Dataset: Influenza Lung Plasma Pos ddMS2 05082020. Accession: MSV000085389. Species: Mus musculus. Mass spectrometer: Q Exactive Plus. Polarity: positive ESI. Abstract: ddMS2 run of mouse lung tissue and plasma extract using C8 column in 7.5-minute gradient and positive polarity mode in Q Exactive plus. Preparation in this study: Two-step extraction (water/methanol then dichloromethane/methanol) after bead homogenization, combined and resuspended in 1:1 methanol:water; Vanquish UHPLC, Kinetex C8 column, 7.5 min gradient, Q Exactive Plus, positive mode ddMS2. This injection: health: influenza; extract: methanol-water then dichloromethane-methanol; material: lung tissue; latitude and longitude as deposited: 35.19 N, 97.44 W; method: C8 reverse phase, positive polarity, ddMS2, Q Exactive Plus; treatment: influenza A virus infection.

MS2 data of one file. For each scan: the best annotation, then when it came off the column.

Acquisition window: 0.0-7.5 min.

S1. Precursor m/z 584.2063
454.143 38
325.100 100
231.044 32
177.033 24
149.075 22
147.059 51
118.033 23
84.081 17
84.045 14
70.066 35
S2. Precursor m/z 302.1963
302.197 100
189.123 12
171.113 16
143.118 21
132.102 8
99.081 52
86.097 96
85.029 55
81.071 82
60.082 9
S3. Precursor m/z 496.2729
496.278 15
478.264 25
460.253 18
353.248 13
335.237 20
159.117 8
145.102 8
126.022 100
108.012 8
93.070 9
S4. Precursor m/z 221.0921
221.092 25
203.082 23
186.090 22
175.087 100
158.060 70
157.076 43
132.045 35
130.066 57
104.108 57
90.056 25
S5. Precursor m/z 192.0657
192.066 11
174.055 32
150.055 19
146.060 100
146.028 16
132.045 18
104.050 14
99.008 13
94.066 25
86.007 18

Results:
S1 (584.2063): Likely formula C21H37N5O10S2 ([M+H]+, ion C21H38N5O10S2+). Retention time: 126 s.
Peak formulas, by exact mass: 70.066: C4H8N+; 84.045: C4H6NO+; 84.081: C5H10N+; 118.033: C4H8NOS+; 147.059: C5H11N2OS+; 149.075: C5H13N2OS+; 177.033: C5H9N2O3S+
Ranked candidates for C21H37N5O10S2 [M+H]+: CC(C)(CO)C(O)C(=O)NCCC(=O)NCCSSCC(NC(=O)CCC(N)C(=O)O)C(=O)NCC(=O)O (in silico) (0.23); other (0.77)
S2 (302.1963): [M+H]+ of CAR 8:1;O, C15H27NO5 (rule-based lipid annotation). Retention time: 138 s.
Peak formulas, by exact mass: 60.082: C3H10N+; 81.071: C6H9+; 85.029: C4H5O2+; 86.097: C5H12N+; 99.081: C6H11O+; 132.102: C6H14NO2+; 302.197: C15H28NO5+ (precursor)
S3 (496.2729): Likely formula C26H41NO6S ([M+H]+, ion C26H42NO6S+). Likely class: Steroids and steroid derivatives. Confidence 0.83. Retention time: 152 s.
Peak formulas, by exact mass: 93.070: C7H9+; 108.012: C2H6NO2S+; 126.022: C2H8NO3S+; 145.102: C11H13+; 159.117: C12H15+; 335.237: C24H31O+; 353.248: C24H33O2+; 460.253: C26H38NO4S+; 478.264: C26H40NO5S+; 496.278: C26H42NO6S+ (precursor)
S4 (221.0921): Best ion formula, uncertain: C11H13N2O3+. Retention time: 28 s.
Peak formulas, by exact mass: 90.056: C3H8NO2+; 130.066: C9H8N+; 132.045: C8H6NO+; 157.076: C10H9N2+; 158.060: C10H8NO+; 175.087: C10H11N2O+; 203.082: C11H11N2O2+; 221.092: C11H13N2O3+ (precursor)
Ranked candidates for C11H12N2O3 [M+H]+: Oxindolylalanine, NC(CC1C(=O)Nc2ccccc21)C(=O)O (0.30); other (0.70)
S5 (192.0657): Composition C10H10NO3+; not identified further. Retention time: 37 s.
Peak formulas, by exact mass: 94.066: C6H8N+; 99.008: C4H3O3+; 104.050: C7H6N+; 132.045: C8H6NO+; 146.060: C9H8NO+; 150.055: C8H8NO2+; 174.055: C10H8NO2+; 192.066: C10H10NO3+ (precursor)
